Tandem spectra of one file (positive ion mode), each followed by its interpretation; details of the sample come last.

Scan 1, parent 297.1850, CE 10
61.0396,1
86.0431,1
101.0421,1
195.1167,1 C15H15+
203.1071,1 C13H15O2+
209.1324,2 C16H17+
214.9174,1
232.9284,2
241.0520,2
241.1221,2 C16H17O2+
248.2888,1
249.8565,1
251.1795,15 C19H23+
261.1485,1
269.1898,1 C19H25O+
274.8813,1
279.1424,1
279.1588,2
279.1750,1 C20H23O+
279.2320,1
285.9117,1
297.1848,100 C20H25O2+ (precursor)
Annotation?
The ion is C20H25O2+.

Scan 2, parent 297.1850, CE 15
59.8908,1
61.0395,2
65.0811,1
75.0597,1
107.0857,1 C8H11+
177.0982,1
178.2262,2
192.1023,2
192.8287,1
195.1166,3 C15H15+
203.1066,3 C13H15O2+
209.1324,4 C16H17+
214.9176,2
223.1483,1
232.9282,3
237.1246,1
241.0520,2
241.1225,6 C16H17O2+
243.1372,2
251.1797,32 C19H23+
253.0371,2
255.1371,2
269.1895,2 C19H25O+
274.8808,2
279.1580,3
279.1747,1 C20H23O+
279.2321,1
288.0419,1
297.1849,100 C20H25O2+ (precursor)
Identity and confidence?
The ion is C20H25O2+.

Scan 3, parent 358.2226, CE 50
55.0541,6 C4H7+
56.9647,8
60.0807,6 C3H10N+
63.0705,3
67.0542,4
81.0698,8 C6H9+
84.9596,7
85.0285,100 C4H5O2+
88.8991,3
91.0540,13 C7H7+
92.0457,3
99.0061,4
109.1012,21 C8H13+
117.0700,6 C9H9+
119.0855,35 C9H11+
127.1162,5
130.1088,5
131.8801,5
133.1009,19 C10H13+
137.0957,5 C9H13O+
179.1061,8 C11H15O2+
221.0140,4
233.8468,5
270.1434,4
278.7279,5
Identity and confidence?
Lipid: CAR 11:2;O2 (C18H31NO6, [M+H]+).

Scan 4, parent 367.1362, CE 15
57.0701,8 C4H9+
153.9992,5 C3H8NO2S2+
169.1336,2
177.1277,5 C12H17O+
191.0683,5 C7H15N2S2+
191.1056,6
195.0259,3
196.1333,2
214.1443,5 C11H20NO3+
241.0315,67 C6H13N2O4S2+
246.1162,79 C11H20NO3S+
248.1318,10 C11H22NO3S+
281.0945,2
282.0982,6
293.0597,3
300.1083,3
311.0707,10
321.1309,5 C13H25N2O3S2+
325.0273,6
329.0812,2
349.0114,2
367.1361,100 C14H27N2O5S2+ (precursor)
Which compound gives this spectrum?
Likely formula C14H26N2O5S2 ([M+H]+, ion C14H27N2O5S2+).
Ranked candidates for C14H26N2O5S2 [M+H]+: CCCCCCCC(=O)NC(CSSCC(N)C(=O)O)C(=O)O 0.35; CCCCCCCC(=O)OC(=O)C(N)CSSCC(N)C(=O)O 0.08; something else 0.57

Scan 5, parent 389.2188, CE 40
74.0714,11
84.0807,2
85.0283,3
86.0966,18 C5H12N+
89.0596,3
100.0507,25 C3H6N3O+
102.0661,3
112.0505,3
113.0585,4
114.0661,4
135.1167,2
146.0599,3
149.0960,6 C10H13O+
162.1124,3
176.0817,3
203.0704,9 C12H11O3+
205.0860,9 C12H13O3+
220.0970,4 C12H14NO3+
231.0653,8 C13H11O4+
234.1125,9 C13H16NO3+
248.0918,5 C13H14NO4+
278.1749,3
304.1293,100 C15H18N3O4+
305.1864,4 C17H25N2O3+
316.1539,2
319.2018,13 C18H27N2O3+
389.2181,22 C20H29N4O4+ (precursor)
Best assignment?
Likely formula C20H28N4O4 ([M+H]+, ion C20H29N4O4+).

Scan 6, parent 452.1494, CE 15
239.1488,1
259.0965,1
271.0751,1
276.1234,1
276.1599,18 C16H22NO3+
317.1962,1
331.1294,17 C17H19N2O5+
332.1363,1
333.1457,2 C17H21N2O5+
363.1016,8 C17H19N2O5S+
365.1171,3 C17H21N2O5S+
392.1288,1
434.1389,1 C20H24N3O6S+
435.1242,2
452.1497,100 C20H26N3O7S+ (precursor)
What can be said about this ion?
The ion is C20H26N3O7S+. Class: Carboxylic acids and derivatives.

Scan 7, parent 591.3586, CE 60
87.0440,16 C4H7O2+
89.0598,100 C4H9O2+
107.8949,5
127.8397,6
133.0859,7 C6H13O3+
158.9340,6
440.7673,7
571.9013,4
What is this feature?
HO-PEG13-OH, OCCOCCOCCOCCOCCOCCOCCOCCOCCOCCOCCOCCOCCO; C26H54O14, [M+H]+. No standard was run. Class: Organooxygen compounds.
Ranked candidates for C26H54O14 [M+H]+: HO-PEG13-OH, OCCOCCOCCOCCOCCOCCOCCOCCOCCOCCOCCOCCOCCO 0.92; something else 0.08

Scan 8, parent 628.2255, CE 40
84.0810,7 C5H10N+
86.0967,27 C5H12N+
112.0761,6 C6H10NO+
114.1196,2
123.0442,3
131.0491,2
149.0600,3
154.1229,2
189.0550,10 C11H9O3+
190.0585,7
274.1443,23 C16H20NO3+
275.1478,15
276.1606,100 C16H22NO3+
533.4022,2
Best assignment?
The ion is C28H38NO15+.

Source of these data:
Study organism: Homo sapiens
Project: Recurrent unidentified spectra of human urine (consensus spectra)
